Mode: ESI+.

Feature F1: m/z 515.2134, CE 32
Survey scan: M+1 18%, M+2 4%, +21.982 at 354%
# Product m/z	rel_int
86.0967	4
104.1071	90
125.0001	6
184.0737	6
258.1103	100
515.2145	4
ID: Ion formula C16H41N2O12P2+; adduct and structure open. Likely class: Glycerophospholipids. Confidence 0.96. Elutes at 0.6 min.
Assigned peaks: 104.1071 C5H14NO+; 125.0001 C2H6O4P+; 184.0737 C5H15NO4P+; 258.1103 C8H21NO6P+; 515.2145 C16H41N2O12P2+ precursor

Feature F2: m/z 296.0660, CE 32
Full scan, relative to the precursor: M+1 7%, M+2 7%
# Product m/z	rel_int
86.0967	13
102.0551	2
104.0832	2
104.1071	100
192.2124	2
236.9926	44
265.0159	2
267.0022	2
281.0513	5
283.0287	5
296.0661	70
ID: Glycero-3-phosphocholine, C[N+](C)(C)CCOP(=O)([O-])OCC(O)CO; C8H20NO6P, [M+K]+. No standard was run. Likely class: Glycerophospholipids. Confidence 0.94. Elutes at 0.6 min.
Ranked candidates for C8H20NO6P [M+K]+: Glycero-3-phosphocholine, C[N+](C)(C)CCOP(=O)([O-])OCC(O)CO, p=0.94; other, p=0.06
Assigned peaks: 86.0967 C5H12N+; 104.1071 C5H14NO+ choline; 236.9926 C5H11KO6P+ from *CCOP(=O)([O-])OCC(O)CO; 296.0661 C8H20KNO6P+ precursor

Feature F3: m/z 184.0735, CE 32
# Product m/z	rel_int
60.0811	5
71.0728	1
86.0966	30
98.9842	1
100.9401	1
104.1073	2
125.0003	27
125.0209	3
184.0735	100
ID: Ion formula C7H15KNO2+; adduct and structure open. Another ion of the same compound would help confirm this. Confidence 0.98. Elutes at 0.7 min.
Assigned peaks: 60.0811 C3H10N+; 86.0966 C5H12N+ (C2H3KO2 lost); 104.1073 C5H14NO+ (C2HKO lost); 125.0003 C4H6KO2+ (C3H9N lost); 184.0735 C7H15KNO2+ precursor

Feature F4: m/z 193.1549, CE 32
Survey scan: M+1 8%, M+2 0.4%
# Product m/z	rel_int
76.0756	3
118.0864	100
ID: Ion formula C8H21N2O3+; adduct and structure open. Confidence 0.92. Elutes at 0.7 min.
Assigned peaks: 118.0864 C5H12NO2+ (C3H9NO lost)

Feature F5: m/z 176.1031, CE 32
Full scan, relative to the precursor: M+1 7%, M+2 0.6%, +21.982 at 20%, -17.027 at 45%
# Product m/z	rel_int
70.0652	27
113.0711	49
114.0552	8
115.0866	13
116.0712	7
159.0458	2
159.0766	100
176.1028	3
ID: [M+H]+ of Citrulline (C6H13N3O3); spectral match. N=C(O)NCCCC(N)C(=O)O. (Carboxylic acids and derivatives). Elutes at 0.7 min.
Assigned peaks: 70.0652 C4H8N+; 113.0711 C5H9N2O+ (CH5NO2 lost); 114.0552 C5H8NO2+ (CH6N2O lost); 115.0866 C5H11N2O+ (CH3NO2 lost); 116.0712 C5H10NO2+ from *CCCC(N)C(=O)O; 159.0766 C6H11N2O3+ (NH3 lost); 176.1028 C6H14N3O3+ precursor

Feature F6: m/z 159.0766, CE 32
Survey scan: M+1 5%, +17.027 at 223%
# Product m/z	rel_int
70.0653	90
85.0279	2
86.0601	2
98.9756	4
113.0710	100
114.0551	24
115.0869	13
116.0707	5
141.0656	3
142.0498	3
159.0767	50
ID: Ion formula C6H11N2O3+; adduct and structure open. Likely class: Carboxylic acids and derivatives. Confidence 1.00. Elutes at 0.7 min.
Assigned peaks: 70.0653 C4H8N+ (C2H3NO3 lost); 113.0710 C5H9N2O+ (CH2O2 lost); 114.0551 C5H8NO2+ (CH3NO lost); 115.0869 C5H11N2O+ (CO2 lost); 116.0707 C5H10NO2+ (HNCO lost); 159.0767 C6H11N2O3+ precursor

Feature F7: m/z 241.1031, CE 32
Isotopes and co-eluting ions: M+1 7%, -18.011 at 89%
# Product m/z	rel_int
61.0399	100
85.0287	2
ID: Ion formula C7H17N2O7+; adduct and structure open. Another ion of the same compound would help confirm this. Confidence 0.98. Elutes at 0.7 min.

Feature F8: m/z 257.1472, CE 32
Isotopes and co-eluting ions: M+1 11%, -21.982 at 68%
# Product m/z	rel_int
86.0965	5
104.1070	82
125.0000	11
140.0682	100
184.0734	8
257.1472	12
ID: Ion formula C10H22N2NaO4+; adduct and structure open. Confidence 0.93. Elutes at 0.7 min.
Assigned peaks: 86.0965 C5H12N+; 104.1070 C5H14NO+; 140.0682 C5H11NNaO2+; 257.1472 C10H22N2NaO4+ precursor

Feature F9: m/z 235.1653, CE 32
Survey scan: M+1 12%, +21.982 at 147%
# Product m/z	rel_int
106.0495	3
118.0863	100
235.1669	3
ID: Ion formula C10H23N2O4+; adduct and structure open. Confidence 0.96. Elutes at 0.7 min.
Assigned peaks: 118.0863 C5H12NO2+; 235.1669 C10H23N2O4+ precursor

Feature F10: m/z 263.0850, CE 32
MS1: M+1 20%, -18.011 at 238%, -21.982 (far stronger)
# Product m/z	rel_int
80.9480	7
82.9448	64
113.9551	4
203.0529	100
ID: Ion formula C7H16N2NaO7+; adduct and structure open. Another ion of the same compound would help confirm this. Confidence 0.90. Elutes at 0.7 min.
Assigned peaks: 203.0529 C6H12NaO6+ (CH4N2O lost)

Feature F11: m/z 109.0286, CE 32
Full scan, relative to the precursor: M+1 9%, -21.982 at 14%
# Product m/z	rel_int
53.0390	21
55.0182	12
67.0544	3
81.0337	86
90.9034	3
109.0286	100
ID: Ion formula C6H5O2+; adduct and structure open. Confidence 1.00. Elutes at 0.7 min.
Ranked candidates: 1,4-benzoquinone, O=C1C=CC(=O)C=C1 as [M+H]+, p=0.27; 5-Hydroxymethyl-2-furancarboxaldehyde, O=Cc1ccc(CO)o1 as [M+H-H2O]+, p=0.10; 1,2-Benzoquinone, O=C1C=CC=CC1=O as [M+H]+, p=0.06; other, p=0.57
Assigned peaks: 53.0390 C4H5+ (C2O2 lost); 55.0182 C3H3O+ (C3H2O lost); 81.0337 C5H5O+ (CO lost); 109.0286 C6H5O2+ precursor

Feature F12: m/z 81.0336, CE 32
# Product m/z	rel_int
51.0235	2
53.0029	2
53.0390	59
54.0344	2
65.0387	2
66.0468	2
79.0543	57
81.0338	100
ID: Ion formula C5H5O+; adduct and structure open. Confidence 0.97. Elutes at 0.7 min.
Assigned peaks: 51.0235 C4H3+ (CH2O lost); 53.0390 C4H5+ (CO lost); 81.0338 C5H5O+ precursor

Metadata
Source: Homo sapiens
Mass spectrometer: Thermo Q Exactive HF-X Orbitrap
Preparation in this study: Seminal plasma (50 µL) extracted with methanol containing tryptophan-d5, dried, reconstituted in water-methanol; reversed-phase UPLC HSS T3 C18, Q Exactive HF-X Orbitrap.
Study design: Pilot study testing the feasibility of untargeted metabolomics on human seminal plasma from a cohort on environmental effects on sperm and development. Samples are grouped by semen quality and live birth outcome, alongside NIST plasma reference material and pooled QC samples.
Run type: standard
Material: NIST SRM 1950 blood plasma
Run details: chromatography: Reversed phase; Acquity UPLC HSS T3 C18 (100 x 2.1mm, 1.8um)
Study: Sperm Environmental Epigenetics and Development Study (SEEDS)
